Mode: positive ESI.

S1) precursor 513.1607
351.1075:8 C17H19O8+ loss of C6H10O5
333.0965:13 C17H17O7+ loss of C6H12O6
305.1012:3
283.0813:7 C13H15O7+
205.0496:11 C11H9O4+
183.0654:6 C9H11O4+
181.0495:10 C9H9O4+
179.0702:3
177.0549:3
163.0391:6 C9H7O3+
155.0698:3
151.0390:12 C8H7O3+
139.0390:100 C7H7O3+
123.0441:7 C7H7O2+
97.0288:3
95.0497:3
85.0291:5 C4H5O2+
61.0293:3
-> Composition C23H29O13+; not identified further. Energy setting: 27.5.

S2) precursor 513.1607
351.1078:7 C17H19O8+ loss of C6H10O5
333.0968:12 C17H17O7+ loss of C6H12O6
305.1013:3
283.0813:6 C13H15O7+
205.0497:12 C11H9O4+
183.0654:5 C9H11O4+
181.0495:11 C9H9O4+
179.0705:3
177.0548:3
163.0391:6 C9H7O3+
155.0703:3
151.0391:13 C8H7O3+
139.0390:100 C7H7O3+
123.0443:8 C7H7O2+
111.0444:3
95.0498:3
85.0292:2
61.0293:2
-> Composition C23H29O13+; not identified further. Likely class: Flavonoids. Energy setting: 27.5.

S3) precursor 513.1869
351.1339:2
191.0338:2
159.0918:2
148.0473:2
147.0440:100 C9H7O2+
119.0494:20 C8H7O+
91.0548:7 C7H7+
-> Composition C26H29N2O9+; not identified further. Energy setting: 27.5.

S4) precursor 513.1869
351.1339:2
191.0338:2
159.0918:2
148.0473:2
147.0440:100 C9H7O2+
119.0494:20 C8H7O+
91.0548:7 C7H7+
-> Composition C26H29N2O9+; not identified further. Energy setting: 27.5.

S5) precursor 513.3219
495.3120:10 C31H43O5+ loss of H2O
481.2961:11 C30H41O5+ loss of CH4O
341.2475:4 C23H33O2+ loss of C8H12O4
283.2634:6 C18H35O2+
256.2636:7
191.1066:7 C12H15O2+
177.0911:15 C11H13O2+
167.0703:100 C9H11O3+
163.0752:13 C10H11O2+
153.0547:10 C8H9O3+
151.0753:10 C9H11O2+
139.0754:52 C8H11O2+
137.0597:37 C8H9O2+
124.0521:6
91.0548:5 C7H7+
81.0706:4 C6H9+
79.0550:4 C6H7+
57.0708:5 C4H9+
-> Tentative composition C31H45O6+. Energy setting: 27.5.

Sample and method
Organism listed for the study: Ardisia japonica
MS platform: Q Exactive
Data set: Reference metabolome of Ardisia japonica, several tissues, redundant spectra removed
